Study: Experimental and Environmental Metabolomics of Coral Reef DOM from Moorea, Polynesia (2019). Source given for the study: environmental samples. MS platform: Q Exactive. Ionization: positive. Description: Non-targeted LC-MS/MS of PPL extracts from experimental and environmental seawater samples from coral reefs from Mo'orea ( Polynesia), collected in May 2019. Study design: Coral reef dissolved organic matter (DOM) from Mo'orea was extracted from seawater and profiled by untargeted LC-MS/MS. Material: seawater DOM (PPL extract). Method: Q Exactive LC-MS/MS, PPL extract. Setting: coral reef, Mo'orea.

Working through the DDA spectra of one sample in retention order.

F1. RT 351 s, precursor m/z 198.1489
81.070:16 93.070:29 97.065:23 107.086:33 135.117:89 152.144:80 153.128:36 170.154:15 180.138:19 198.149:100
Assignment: Ion formula C11H20NO2+; adduct and structure open. Confidence 1.00.
Assigned peaks: 81.070 C6H9+ | 93.070 C7H9+ | 97.065 C6H9O+ | 107.086 C8H11+ loss of C3H9NO2 | 135.117 C10H15+ loss of CH5NO2 | 152.144 C10H18N+ loss of CH2O2 | 153.128 C10H17O+ loss of CH3NO | 170.154 C10H20NO+ loss of CO | 180.138 C11H18NO+ loss of H2O | 198.149 C11H20NO2+ precursor

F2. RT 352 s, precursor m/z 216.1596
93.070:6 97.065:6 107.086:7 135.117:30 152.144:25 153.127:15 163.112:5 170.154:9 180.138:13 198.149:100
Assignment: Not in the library, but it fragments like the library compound (CCCC(C)CC(CN)CC(=O)O) offset by +27.9949 = +CO. (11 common, 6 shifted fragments) So [M+H]+ of C11H21NO3. The formula is firmer than the structure.
Assigned peaks: 93.070 C7H9+ | 97.065 C6H9O+ | 107.086 C8H11+ | 135.117 C10H15+ loss of CH7NO3 | 152.144 C10H18N+ loss of CH2O2 + H2O | 153.127 C10H17O+ loss of CH5NO2 | 163.112 C11H15O+ loss of 2 H2O + NH3 | 170.154 C10H20NO+ loss of CH2O2 | 180.138 C11H18NO+ loss of 2 H2O | 198.149 C11H20NO2+ loss of H2O

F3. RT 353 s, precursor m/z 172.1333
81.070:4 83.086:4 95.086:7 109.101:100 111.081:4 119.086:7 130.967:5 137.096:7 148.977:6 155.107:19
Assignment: Ion C9H18NO2+, likely [M+NH4]+ of C9H14O2; structure open. Confidence 0.83.
Assigned peaks: 81.070 C6H9+ loss of C3H9NO2 | 83.086 C6H11+ loss of C3H7NO2 | 95.086 C7H11+ loss of C2H7NO2 | 109.101 C8H13+ loss of CH5NO2 | 111.081 C7H11O+ loss of C2H7NO | 119.086 C9H11+ loss of 2 H2O + NH3 | 137.096 C9H13O+ loss of H2O + NH3 | 155.107 C9H15O2+ loss of NH3

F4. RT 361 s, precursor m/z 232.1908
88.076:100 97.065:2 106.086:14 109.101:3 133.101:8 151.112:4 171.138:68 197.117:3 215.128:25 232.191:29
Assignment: Ion formula C12H26NO3+; adduct and structure open. Likely class: Fatty Acyls. Confidence 1.00.
Assigned peaks: 88.076 C4H10NO+ | 106.086 C4H12NO2+ | 133.101 C10H13+ loss of C2H13NO3 | 151.112 C10H15O+ loss of C2H11NO2 | 171.138 C10H19O2+ loss of C2H7NO | 232.191 C12H26NO3+ precursor

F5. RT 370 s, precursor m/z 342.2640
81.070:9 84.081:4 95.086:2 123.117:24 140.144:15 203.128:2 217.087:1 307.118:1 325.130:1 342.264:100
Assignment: Ion formula C19H36NO4+; adduct and structure open. Confidence 1.00.
Assigned peaks: 81.070 C6H9+ | 84.081 C5H10N+ | 95.086 C7H11+ | 123.117 C9H15+ | 140.144 C9H18N+ | 203.128 C10H19O4+ | 342.264 C19H36NO4+ precursor

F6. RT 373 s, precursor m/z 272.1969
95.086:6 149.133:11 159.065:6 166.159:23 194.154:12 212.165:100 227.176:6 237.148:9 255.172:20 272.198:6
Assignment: Ion C13H26N3O3+, likely [M+H]+ of C13H25N3O3; structure open. Confidence 0.85.
Assigned peaks: 95.086 C7H11+ | 149.133 C11H17+ | 166.159 C11H20N+ | 194.154 C12H20NO+ loss of CH6N2O2 | 212.165 C12H22NO2+ loss of CH4N2O | 227.176 C12H23N2O2+ loss of CH3NO | 272.198 C13H26N3O3+ precursor

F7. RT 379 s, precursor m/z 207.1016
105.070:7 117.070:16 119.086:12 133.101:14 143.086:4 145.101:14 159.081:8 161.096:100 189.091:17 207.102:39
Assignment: Ion formula C12H15O3+; adduct and structure open. Confidence 1.00.
Assigned peaks: 105.070 C8H9+ | 117.070 C9H9+ loss of C3H6O3 | 119.086 C9H11+ loss of C3H4O3 | 133.101 C10H13+ loss of C2H2O3 | 143.086 C11H11+ loss of CH2O2 + H2O | 145.101 C11H13+ loss of CH2O3 | 159.081 C11H11O+ loss of CH4O2 | 161.096 C11H13O+ loss of CH2O2 | 189.091 C12H13O2+ loss of H2O | 207.102 C12H15O3+ precursor

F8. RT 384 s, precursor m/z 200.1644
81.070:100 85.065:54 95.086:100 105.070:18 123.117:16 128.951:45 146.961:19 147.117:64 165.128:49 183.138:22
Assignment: Ion formula C11H22NO2+; adduct and structure open. Confidence 0.96.
Assigned peaks: 81.070 C6H9+ | 85.065 C5H9O+ | 95.086 C7H11+ | 105.070 C8H9+ loss of C3H13NO2 | 123.117 C9H15+ loss of C2H7NO2 | 147.117 C11H15+ loss of 2 H2O + NH3 | 165.128 C11H17O+ loss of H2O + NH3 | 183.138 C11H19O2+ loss of NH3

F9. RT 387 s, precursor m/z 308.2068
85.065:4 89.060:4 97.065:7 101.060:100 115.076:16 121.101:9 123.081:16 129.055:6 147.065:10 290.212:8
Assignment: Tentative composition C14H30NO6+. Confidence 0.73.
Assigned peaks: 97.065 C6H9O+ | 101.060 C5H9O2+ | 115.076 C6H11O2+ | 121.101 C9H13+ | 123.081 C8H11O+ | 129.055 C6H9O3+ | 147.065 C6H11O4+

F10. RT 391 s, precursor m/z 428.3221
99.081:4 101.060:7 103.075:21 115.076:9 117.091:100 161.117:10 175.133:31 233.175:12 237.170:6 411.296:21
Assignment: Ion C20H46NO8+, likely [M+NH4]+ of C20H42O8; structure open. Confidence 0.94.
Assigned peaks: 99.081 C6H11O+ | 101.060 C5H9O2+ | 103.075 C5H11O2+ | 115.076 C6H11O2+ | 117.091 C6H13O2+ | 161.117 C8H17O3+ | 175.133 C9H19O3+ | 233.175 C12H25O4+ | 237.170 C11H25O5+ | 411.296 C20H43O8+ loss of NH3

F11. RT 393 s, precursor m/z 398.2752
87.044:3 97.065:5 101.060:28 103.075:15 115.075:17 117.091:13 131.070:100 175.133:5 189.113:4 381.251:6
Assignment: Ion C18H40NO8+, likely [M+NH4]+ of C18H36O8; structure open. Confidence 0.95.
Assigned peaks: 97.065 C6H9O+ | 101.060 C5H9O2+ | 103.075 C5H11O2+ | 115.075 C6H11O2+ | 117.091 C6H13O2+ | 131.070 C6H11O3+ | 175.133 C9H19O3+ | 189.113 C9H17O4+

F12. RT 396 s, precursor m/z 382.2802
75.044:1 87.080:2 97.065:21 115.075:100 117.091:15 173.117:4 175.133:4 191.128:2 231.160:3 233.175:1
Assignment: Ion C18H40NO7+, likely [M+NH4]+ of C18H36O7; structure open. Likely class: Organooxygen compounds. Confidence 0.99.
Assigned peaks: 97.065 C6H9O+ | 115.075 C6H11O2+ | 117.091 C6H13O2+ | 175.133 C9H19O3+
Possible structures for C18H36O7 [M+NH4]+ (probability): CC(O)COC(C)COC(C)COC(C)COC(C)COCC1CO1 (in silico) (7%) | CC(O)COC(C)COCC(C)OCC(C)OCC1COC(C)(C)O1 (4%) | CC(=O)COCC(C)OCC(C)OCC(C)OCC(C)OCC(C)O (in silico) (3%) | none of these (86%)

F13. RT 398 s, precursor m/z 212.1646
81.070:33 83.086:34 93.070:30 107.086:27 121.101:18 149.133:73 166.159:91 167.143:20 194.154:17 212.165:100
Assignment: Ion formula C12H22NO2+; adduct and structure open. Confidence 1.00.
Assigned peaks: 81.070 C6H9+ | 83.086 C6H11+ | 93.070 C7H9+ | 107.086 C8H11+ | 121.101 C9H13+ loss of C3H9NO2 | 149.133 C11H17+ loss of CH5NO2 | 166.159 C11H20N+ loss of CH2O2 | 167.143 C11H19O+ loss of CH3NO | 194.154 C12H20NO+ loss of H2O | 212.165 C12H22NO2+ precursor

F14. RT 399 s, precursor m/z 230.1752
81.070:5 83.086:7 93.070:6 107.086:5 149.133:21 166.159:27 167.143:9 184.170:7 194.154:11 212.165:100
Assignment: Ion C12H24NO3+, likely [M+H]+ of C12H23NO3; structure open. Likely class: Fatty Acyls. Confidence 0.98.
Assigned peaks: 81.070 C6H9+ | 83.086 C6H11+ | 93.070 C7H9+ | 107.086 C8H11+ | 149.133 C11H17+ loss of CH7NO3 | 166.159 C11H20N+ loss of CH2O2 + H2O | 167.143 C11H19O+ loss of CH5NO2 | 184.170 C11H22NO+ loss of CH2O2 | 194.154 C12H20NO+ loss of 2 H2O | 212.165 C12H22NO2+ loss of H2O
Possible structures for C12H23NO3 [M+H]+ (probability): 12-amino-12-oxododecanoic acid, NC(=O)CCCCCCCCCCC(=O)O (in silico) (21%) | none of these (79%)

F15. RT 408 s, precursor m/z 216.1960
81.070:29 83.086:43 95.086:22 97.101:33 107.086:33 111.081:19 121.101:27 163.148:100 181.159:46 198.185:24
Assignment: Ion formula C12H26NO2+; adduct and structure open. Confidence 1.00.
Assigned peaks: 81.070 C6H9+ | 83.086 C6H11+ | 95.086 C7H11+ | 97.101 C7H13+ | 107.086 C8H11+ | 111.081 C7H11O+ | 121.101 C9H13+ loss of C3H13NO2 | 163.148 C12H19+ loss of 2 H2O + NH3 | 181.159 C12H21O+ loss of H2O + NH3 | 198.185 C12H24NO+ loss of H2O

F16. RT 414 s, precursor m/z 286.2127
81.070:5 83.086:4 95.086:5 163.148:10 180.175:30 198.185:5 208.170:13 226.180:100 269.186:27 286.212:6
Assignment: Ion C14H28N3O3+, likely [M+H]+ of C14H27N3O3; structure open. Confidence 0.91.
Assigned peaks: 81.070 C6H9+ | 83.086 C6H11+ | 95.086 C7H11+ | 163.148 C12H19+ | 180.175 C12H22N+ | 198.185 C12H24NO+ loss of C2H4N2O2 | 208.170 C13H22NO+ loss of CH6N2O2 | 226.180 C13H24NO2+ loss of CH4N2O | 269.186 C14H25N2O3+ loss of NH3 | 286.212 C14H28N3O3+ precursor

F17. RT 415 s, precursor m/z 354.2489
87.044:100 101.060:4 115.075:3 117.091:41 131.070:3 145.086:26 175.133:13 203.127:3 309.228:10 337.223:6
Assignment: Ion C16H36NO7+, likely [M+NH4]+ of C16H32O7; structure open. Confidence 0.98.
Assigned peaks: 87.044 C4H7O2+ | 117.091 C6H13O2+ | 145.086 C7H13O3+ | 175.133 C9H19O3+ | 309.228 C15H33O6+ loss of CH3NO | 337.223 C16H33O7+ loss of NH3
Possible structures for C16H32O7 [M+NH4]+ (probability): CC(O)COC(C)COC(C)COC(C)COC(C)COC=O (in silico) (8%) | O=COCCCOCCCOCCCOCCCOCCCO (in silico) (6%) | none of these (86%)

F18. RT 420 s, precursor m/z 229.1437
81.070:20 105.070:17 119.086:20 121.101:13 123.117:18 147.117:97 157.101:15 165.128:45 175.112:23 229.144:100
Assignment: Level 3: C12H20O4 | [M+H]+ | FA 12:2;O2 or isomer. (fatty acid).
Assigned peaks: 81.070 C6H9+ | 105.070 C8H9+ | 119.086 C9H11+ | 121.101 C9H13+ | 123.117 C9H15+ | 147.117 C11H15+ loss of CH6O4 | 157.101 C12H13+ loss of H8O4 | 165.128 C11H17O+ loss of CH2O2 + H2O | 175.112 C12H15O+ loss of 3 H2O | 229.144 C12H21O4+ precursor

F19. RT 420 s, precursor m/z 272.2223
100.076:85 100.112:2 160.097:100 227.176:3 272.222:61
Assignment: Ion C15H30NO3+, likely [M+H]+ of C15H29NO3; structure open. Confidence 0.92.
Assigned peaks: 100.076 C5H10NO+ | 160.097 C7H14NO3+ | 272.222 C15H30NO3+ precursor
Possible structures for C15H29NO3 [M+H]+ (probability): CCCCCCC(C)OC(=O)CCN1CCOCC1 (in silico) (10%) | none of these (90%)

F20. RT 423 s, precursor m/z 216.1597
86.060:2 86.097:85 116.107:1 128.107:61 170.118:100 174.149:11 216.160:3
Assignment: Ethyl 3-(N-butylacetamido)propionate, CCCCN(CCC(=O)OCC)C(C)=O; C11H21NO3, [M+H]+. No standard was run. Likely class: Carboxylic acids and derivatives. Confidence 0.96.
Assigned peaks: 86.097 C5H12N+ | 128.107 C7H14NO+ (piece *CN(CCCC)C(C)=O) | 170.118 C9H16NO2+ loss of C2H6O | 174.149 C9H20NO2+ loss of C2H2O | 216.160 C11H22NO3+ precursor
Possible structures for C11H21NO3 [M+H]+ (probability): Ethyl 3-(N-butylacetamido)propionate, CCCCN(CCC(=O)OCC)C(C)=O (96%) | none of these (4%)
